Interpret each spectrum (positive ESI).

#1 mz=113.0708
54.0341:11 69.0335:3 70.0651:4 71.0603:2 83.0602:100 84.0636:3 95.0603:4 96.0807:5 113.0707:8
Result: Ion formula C5H9N2O+; adduct and structure open. tR 11.7 min.
Annotated peaks: 113.0707: precursor; 83.0602: C4H7N2+ (loss of CH2O); 54.0341: C3H4N+ (loss of C2H5NO)
Ranked candidates for C5H8N2O [M+H]+: 2H-pyrimidin-1-ylmethanol, OCN1C=CC=NC1: 24%; N#CCCN1COC1 (in silico): 3%; other: 73%

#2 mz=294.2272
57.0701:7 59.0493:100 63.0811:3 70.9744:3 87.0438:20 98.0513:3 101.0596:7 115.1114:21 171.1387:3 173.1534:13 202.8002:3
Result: C14H32NO5+; most likely C14H28O5 as [M+NH4]+. No structure assigned. tR 11.7 min.
Annotated peaks: 173.1534: C10H21O2+; 115.1114: C7H15O+; 101.0596: C5H9O2+; 87.0438: C4H7O2+; 59.0493: C3H7O+; 57.0701: C4H9+

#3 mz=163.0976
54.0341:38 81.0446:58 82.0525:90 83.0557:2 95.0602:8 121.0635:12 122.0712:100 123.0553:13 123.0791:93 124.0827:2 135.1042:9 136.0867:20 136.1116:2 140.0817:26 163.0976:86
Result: Ion formula C8H11N4+; adduct and structure open. tR 11.7 min.
Annotated peaks: 163.0976: precursor; 136.0867: C7H10N3+ (loss of HCN); 123.0791: C6H9N3+•; 122.0712: C6H8N3+ (loss of C2H3N); 121.0635: C6H7N3+•; 95.0602: C5H7N2+ (loss of C3H4N2); 81.0446: C4H5N2+ (loss of C4H6N2); 54.0341: C3H4N+

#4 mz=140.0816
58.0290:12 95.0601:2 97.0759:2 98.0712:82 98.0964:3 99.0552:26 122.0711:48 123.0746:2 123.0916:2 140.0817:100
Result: Ion formula C6H10N3O+; adduct and structure open. Likely class: Organonitrogen compounds. tR 11.7 min.
Annotated peaks: 140.0817: precursor; 122.0711: C6H8N3+ (loss of H2O); 99.0552: C4H7N2O+ (loss of C2H3N); 98.0712: C4H8N3+ (loss of C2H2O); 58.0290: C2H4NO+ (loss of C4H6N2)

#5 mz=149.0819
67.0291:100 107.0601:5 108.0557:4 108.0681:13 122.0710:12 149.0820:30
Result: Ion formula C7H9N4+; adduct and structure open. tR 11.7 min.
Annotated peaks: 149.0820: precursor; 122.0710: C6H8N3+ (loss of HCN); 108.0681: C6H8N2+•; 107.0601: C6H7N2+ (loss of CH2N2); 67.0291: C3H3N2+ (loss of C4H6N2)

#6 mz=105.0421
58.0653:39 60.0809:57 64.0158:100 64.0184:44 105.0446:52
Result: Ion formula C4H6N2Na+; adduct and structure open. tR 11.7 min.
Annotated peaks: 64.0184: C4H2N+ (loss of H4NNa); 64.0158: C2H3NNa+ (loss of C2H3N)

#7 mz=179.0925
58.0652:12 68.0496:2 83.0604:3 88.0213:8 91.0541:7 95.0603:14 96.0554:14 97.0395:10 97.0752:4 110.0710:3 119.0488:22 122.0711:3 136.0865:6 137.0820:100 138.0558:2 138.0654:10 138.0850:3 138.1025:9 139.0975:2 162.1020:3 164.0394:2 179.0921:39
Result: Ion formula C8H11N4O+; adduct and structure open. tR 11.7 min.
Annotated peaks: 179.0921: precursor; 138.0654: C6H8N3O+ (loss of C2H3N); 137.0820: C6H9N4+ (loss of C2H2O); 136.0865: C7H10N3+ (loss of HNCO); 97.0752: C5H9N2+ (loss of C3H2N2O); 97.0395: C4H5N2O+ (loss of C4H6N2); 96.0554: C4H6N3+ (loss of C4H5NO); 95.0603: C5H7N2+ (loss of C3H4N2O); 58.0652: C3H8N+

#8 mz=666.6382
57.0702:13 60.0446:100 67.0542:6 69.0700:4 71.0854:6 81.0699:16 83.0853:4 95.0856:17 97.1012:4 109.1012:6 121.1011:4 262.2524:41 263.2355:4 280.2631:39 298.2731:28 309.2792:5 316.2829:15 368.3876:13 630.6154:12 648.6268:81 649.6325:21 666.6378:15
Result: C42H84NO4+; most likely C42H83NO4 as [M+H]+. No structure assigned. tR 11.7 min.
Annotated peaks: 666.6378: precursor; 648.6268: C42H82NO3+ (loss of H2O); 630.6154: C42H80NO2+ (loss of 2 H2O); 368.3876: C24H50NO+; 309.2792: C20H37O2+; 298.2731: C18H36NO2+; 280.2631: C18H34NO+; 262.2524: C18H32N+; 109.1012: C8H13+; 95.0856: C7H11+; 83.0853: C6H11+; 81.0699: C6H9+; 71.0854: C5H11+; 67.0542: C5H7+; 60.0446: C2H6NO+; 57.0702: C4H9+

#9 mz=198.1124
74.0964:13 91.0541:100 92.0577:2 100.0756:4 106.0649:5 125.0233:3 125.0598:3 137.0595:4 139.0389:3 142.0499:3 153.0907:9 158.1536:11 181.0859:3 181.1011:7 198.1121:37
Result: Ion formula C10H16NO3+; adduct and structure open. tR 11.8 min.
Annotated peaks: 198.1121: precursor; 153.0907: C9H13O2+ (loss of CH3NO); 106.0649: C7H8N+ (loss of C3H8O3); 91.0541: C7H7+; 74.0964: C4H12N+
Ranked candidates for C10H12O3 [M+NH4]+: Ethyl (R)-(-)-mandelate, CCOC(=O)C(O)c1ccccc1: 11%; benzyl lactate, CC(O)C(=O)OCc1ccccc1: 6%; other: 83%

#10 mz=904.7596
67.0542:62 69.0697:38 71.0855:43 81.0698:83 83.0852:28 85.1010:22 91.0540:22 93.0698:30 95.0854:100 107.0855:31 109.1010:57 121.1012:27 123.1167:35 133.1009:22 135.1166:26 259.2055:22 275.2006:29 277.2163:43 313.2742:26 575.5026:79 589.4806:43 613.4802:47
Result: Best ion formula, uncertain: C55H102NO8+. tR 11.8 min.
Annotated peaks: 589.4806: C37H65O5+; 575.5026: C37H67O4+; 313.2742: C19H37O3+; 277.2163: C18H29O2+; 275.2006: C18H27O2+; 259.2055: C18H27O+; 135.1166: C10H15+; 133.1009: C10H13+; 123.1167: C9H15+; 121.1012: C9H13+; 109.1010: C8H13+; 107.0855: C8H11+; 95.0854: C7H11+; 93.0698: C7H9+; 91.0540: C7H7+; 85.1010: C6H13+; 83.0852: C6H11+; 81.0698: C6H9+; 71.0855: C5H11+; 69.0697: C5H9+; 67.0542: C5H7+

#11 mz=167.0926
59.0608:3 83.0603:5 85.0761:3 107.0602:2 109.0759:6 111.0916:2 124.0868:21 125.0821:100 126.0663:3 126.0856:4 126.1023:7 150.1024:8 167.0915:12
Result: C7H11N4O+; most likely C7H10N4O as [M+H]+. No structure assigned. Likely class: Organonitrogen compounds. tR 11.8 min.
Annotated peaks: 167.0915: precursor; 125.0821: C5H9N4+ (loss of C2H2O); 124.0868: C6H10N3+ (loss of HNCO); 109.0759: C6H9N2+ (loss of CH2N2O); 83.0603: C4H7N2+ (loss of C3H4N2O)
Ranked candidates for C7H10N4O [M+H]+: CC(=O)Nc1nc(C)nc(C)n1 (in silico): 6%; CC(=O)Nc1nnc(C)c(C)n1 (in silico): 5%; N-[6-(methylamino)pyrimidin-4-yl]acetamide, CNc1cc(NC(C)=O)ncn1: 4%; other: 85%

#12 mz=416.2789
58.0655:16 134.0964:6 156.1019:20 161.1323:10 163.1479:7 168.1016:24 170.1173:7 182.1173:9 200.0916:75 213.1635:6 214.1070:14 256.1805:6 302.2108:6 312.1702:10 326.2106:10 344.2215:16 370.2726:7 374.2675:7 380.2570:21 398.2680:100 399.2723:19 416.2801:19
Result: Level 3: related to the [M+H]+ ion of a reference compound, CCC(C)c1c(O)c(C(=O)C2C3C(C)CC(C)CC3C=CC2C2(C)OC2C)c(O)n1C, with -CH2 (-14.0157 Da). So [M+H]+ of C25H37NO4. The formula is firmer than the structure. tR 11.8 min.
Annotated peaks: 416.2801: precursor; 398.2680: C25H36NO3+ (loss of H2O); 380.2570: C25H34NO2+ (loss of 2 H2O); 374.2675: C23H36NO3+ (loss of C2H2O); 370.2726: C24H36NO2+ (loss of CH2O2); 344.2215: C21H30NO3+ (loss of C4H8O); 326.2106: C21H28NO2+ (loss of C4H10O2); 302.2108: C19H28NO2+; 214.1070: C10H16NO4+; 213.1635: C16H21+; 200.0916: C9H14NO4+; 182.1173: C10H16NO2+; 170.1173: C9H16NO2+; 168.1016: C9H14NO2+; 163.1479: C12H19+; 161.1323: C12H17+; 156.1019: C8H14NO2+

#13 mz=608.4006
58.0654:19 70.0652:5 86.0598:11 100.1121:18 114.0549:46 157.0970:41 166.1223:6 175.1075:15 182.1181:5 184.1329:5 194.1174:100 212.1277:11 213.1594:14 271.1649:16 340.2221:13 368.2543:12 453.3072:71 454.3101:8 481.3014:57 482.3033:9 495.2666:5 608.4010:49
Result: C31H54N5O7+; most likely C31H53N5O7 as [M+H]+. No structure assigned. Likely class: Peptidomimetics. tR 11.8 min.
Annotated peaks: 608.4010: precursor; 481.3014: C24H41N4O6+; 453.3072: C23H41N4O5+; 368.2543: C19H34N3O4+; 340.2221: C17H30N3O4+; 271.1649: C13H23N2O4+; 213.1594: C11H21N2O2+; 212.1277: C11H18NO3+; 194.1174: C11H16NO2+; 184.1329: C10H18NO2+; 182.1181: C10H16NO2+; 175.1075: C7H15N2O3+; 166.1223: C10H16NO+; 157.0970: C7H13N2O2+; 114.0549: C5H8NO2+; 100.1121: C6H14N+; 86.0598: C4H8NO+; 70.0652: C4H8N+; 58.0654: C3H8N+
Ranked candidates for C31H53N5O7 [M+H]+: CCC(C)C1NC(=O)C2CCCN2C(=O)C(C(C)CC)OC(=O)CCNC(=O)C(C)N(C)C(=O)C(C(C)CC)N(C)C1=O: 7%; CCC(C)C1N=C(O)C2CCCN2C(=O)C(CC(C)C)OC(=O)CCN=C(O)C(C)N(C)C(=O)C(C(C)CC)N(C)C1=O: 6%; other: 87%

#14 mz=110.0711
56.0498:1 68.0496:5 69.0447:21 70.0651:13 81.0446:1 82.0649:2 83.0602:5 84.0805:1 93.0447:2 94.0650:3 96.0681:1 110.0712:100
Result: Ion formula C5H8N3+; adduct and structure open. tR 11.8 min.
Annotated peaks: 110.0712: precursor; 93.0447: C5H5N2+ (loss of NH3); 83.0602: C4H7N2+ (loss of HCN); 70.0651: C4H8N+ (loss of CN2); 69.0447: C3H5N2+ (loss of C2H3N); 68.0496: C4H6N+ (loss of CH2N2)

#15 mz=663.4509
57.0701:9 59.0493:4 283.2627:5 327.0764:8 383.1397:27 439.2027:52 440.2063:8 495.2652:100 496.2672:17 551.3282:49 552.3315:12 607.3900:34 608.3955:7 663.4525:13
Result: [M+H]+, C42H63O4P, C(C)(C)(C)c1cc(C(C)(C)C)ccc1OP(=O)(Oc1ccc(C(C)(C)C)cc1C(C)(C)C)Oc1ccc(C(C)(C)C)cc1C(C)(C)C, Tris(2,4-di-tert-butylphenyl)phosphate [level 2] Regioisomers cannot be ruled out by MS2. tR 11.9 min.
Annotated peaks: 663.4525: precursor; 607.3900: C38H56O4P+ (loss of C4H8); 551.3282: C34H48O4P+; 495.2652: C30H40O4P+; 439.2027: C26H32O4P+; 383.1397: C22H24O4P+; 327.0764: C18H16O4P+

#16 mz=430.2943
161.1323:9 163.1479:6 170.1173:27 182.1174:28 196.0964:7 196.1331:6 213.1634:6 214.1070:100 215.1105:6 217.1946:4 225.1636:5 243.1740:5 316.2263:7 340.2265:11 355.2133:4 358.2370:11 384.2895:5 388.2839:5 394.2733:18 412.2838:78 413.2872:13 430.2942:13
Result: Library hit: Cn1c(O)c(C(=O)C2C3C(C)CC(C)CC3C=CC2C2(C)OC2C)c(O)c1C(C)CC; C26H39NO4; [M+H]+. tR 11.9 min.
Annotated peaks: 430.2942: precursor; 412.2838: C26H38NO3+ (loss of H2O); 394.2733: C26H36NO2+ (loss of 2 H2O); 388.2839: C24H38NO3+ (loss of C2H2O); 384.2895: C25H38NO2+ (loss of CH2O2); 358.2370: C22H32NO3+ (piece *C1C=CC2CC(C)CC(C)C2C1C(=O)c1c(O)c(C(C)CC)n(C)c1O); 340.2265: C22H30NO2+ (loss of C4H10O2); 316.2263: C20H30NO2+; 243.1740: C17H23O+; 225.1636: C17H21+; 217.1946: C16H25+; 214.1070: C10H16NO4+; 213.1634: C16H21+; 196.1331: C11H18NO2+; 196.0964: C10H14NO3+ (piece *C(=O)c1c(O)c(C(C)CC)n(C)c1O); 182.1174: C10H16NO2+; 170.1173: C9H16NO2+ (piece *c1c(O)c(C(C)CC)n(C)c1O); 163.1479: C12H19+; 161.1323: C12H17+

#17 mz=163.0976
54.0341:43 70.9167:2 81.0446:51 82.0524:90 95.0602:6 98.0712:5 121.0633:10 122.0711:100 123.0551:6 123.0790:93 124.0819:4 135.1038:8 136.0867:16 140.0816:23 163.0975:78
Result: Ion formula C8H11N4+; adduct and structure open. tR 11.9 min.
Annotated peaks: 163.0975: precursor; 136.0867: C7H10N3+ (loss of HCN); 123.0790: C6H9N3+•; 122.0711: C6H8N3+ (loss of C2H3N); 121.0633: C6H7N3+•; 98.0712: C4H8N3+ (loss of C4H3N); 95.0602: C5H7N2+ (loss of C3H4N2); 81.0446: C4H5N2+ (loss of C4H6N2); 54.0341: C3H4N+

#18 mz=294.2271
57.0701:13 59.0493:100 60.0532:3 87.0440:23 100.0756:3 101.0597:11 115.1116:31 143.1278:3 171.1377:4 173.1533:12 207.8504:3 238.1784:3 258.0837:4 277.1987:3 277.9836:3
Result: C14H32NO5+; most likely C14H28O5 as [M+NH4]+. No structure assigned. tR 11.9 min.
Annotated peaks: 173.1533: C10H21O2+; 115.1116: C7H15O+; 101.0597: C5H9O2+; 87.0440: C4H7O2+; 59.0493: C3H7O+; 57.0701: C4H9+

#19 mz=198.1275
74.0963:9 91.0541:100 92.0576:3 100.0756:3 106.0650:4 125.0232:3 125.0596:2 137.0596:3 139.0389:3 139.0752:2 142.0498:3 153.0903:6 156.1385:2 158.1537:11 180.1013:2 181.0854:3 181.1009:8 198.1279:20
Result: Ion formula C14H16N+; adduct and structure open. tR 11.9 min.
Annotated peaks: 198.1279: precursor; 181.1009: C14H13+ (loss of NH3); 106.0650: C7H8N+ (loss of C7H8); 91.0541: C7H7+

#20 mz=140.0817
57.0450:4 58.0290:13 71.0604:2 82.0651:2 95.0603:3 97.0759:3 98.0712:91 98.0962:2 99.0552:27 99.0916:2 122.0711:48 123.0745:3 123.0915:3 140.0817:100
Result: Ion formula C6H10N3O+; adduct and structure open. tR 11.9 min.
Annotated peaks: 140.0817: precursor; 122.0711: C6H8N3+ (loss of H2O); 99.0552: C4H7N2O+ (loss of C2H3N); 98.0712: C4H8N3+ (loss of C2H2O); 58.0290: C2H4NO+ (loss of C4H6N2); 57.0450: C2H5N2+ (loss of C4H5NO)

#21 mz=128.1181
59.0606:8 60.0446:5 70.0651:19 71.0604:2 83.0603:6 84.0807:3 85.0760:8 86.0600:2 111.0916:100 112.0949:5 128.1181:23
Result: Ion formula C6H14N3+; adduct and structure open. tR 11.9 min.
Annotated peaks: 128.1181: precursor; 111.0916: C6H11N2+ (loss of NH3); 85.0760: C4H9N2+ (loss of C2H5N); 83.0603: C4H7N2+ (loss of C2H7N); 70.0651: C4H8N+ (loss of C2H6N2); 59.0606: C2H7N2+ (loss of C4H7N)
Ranked candidates for C6H13N3 [M+H]+: 2-(2-methyl-4,5-dihydroimidazol-1-yl)ethanamine, CC1=NCCN1CCN: 10%; other: 90%

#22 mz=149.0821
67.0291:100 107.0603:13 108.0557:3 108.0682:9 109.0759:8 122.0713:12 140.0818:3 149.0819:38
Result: Ion formula C7H9N4+; adduct and structure open. tR 11.9 min.
Annotated peaks: 149.0819: precursor; 122.0713: C6H8N3+ (loss of HCN); 109.0759: C6H9N2+ (loss of CN2); 107.0603: C6H7N2+ (loss of CH2N2); 67.0291: C3H3N2+ (loss of C4H6N2)

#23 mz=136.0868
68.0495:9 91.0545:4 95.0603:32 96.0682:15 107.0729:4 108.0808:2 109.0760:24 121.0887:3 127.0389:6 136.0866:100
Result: Ion formula C7H10N3+; adduct and structure open. tR 11.9 min.
Annotated peaks: 136.0866: precursor; 109.0760: C6H9N2+ (loss of HCN); 95.0603: C5H7N2+ (loss of C2H3N); 68.0495: C4H6N+ (loss of C3H4N2)

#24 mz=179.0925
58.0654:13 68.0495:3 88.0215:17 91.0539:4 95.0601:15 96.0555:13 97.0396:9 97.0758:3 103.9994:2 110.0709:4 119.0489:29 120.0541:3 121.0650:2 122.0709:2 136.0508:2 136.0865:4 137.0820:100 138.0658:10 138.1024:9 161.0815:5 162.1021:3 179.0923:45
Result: Ion formula C8H11N4O+; adduct and structure open. tR 11.9 min.
Annotated peaks: 179.0923: precursor; 161.0815: C8H9N4+ (loss of H2O); 138.0658: C6H8N3O+ (loss of C2H3N); 137.0820: C6H9N4+ (loss of C2H2O); 136.0865: C7H10N3+ (loss of HNCO); 110.0709: C5H8N3+ (loss of C3H3NO); 97.0396: C4H5N2O+ (loss of C4H6N2); 96.0555: C4H6N3+ (loss of C4H5NO); 95.0601: C5H7N2+ (loss of C3H4N2O); 58.0654: C3H8N+

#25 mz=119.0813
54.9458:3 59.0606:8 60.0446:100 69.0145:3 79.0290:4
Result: Ion formula C4H11N2O2+; adduct and structure open. Likely class: Carboxylic acids and derivatives. tR 12.0 min.
Annotated peaks: 60.0446: C2H6NO+ (loss of C2H5NO); 59.0606: C2H7N2+ (loss of C2H4O2)

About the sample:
Mass spectrometer: Q Exactive
Study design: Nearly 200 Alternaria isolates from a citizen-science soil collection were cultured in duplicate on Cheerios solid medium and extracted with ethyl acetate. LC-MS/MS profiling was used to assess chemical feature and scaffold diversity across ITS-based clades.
Run type: blank
Method: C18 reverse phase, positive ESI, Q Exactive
Dataset: Chemical and Genetic Fungal Diversity
Tags: LCMS, ALTERNARIA
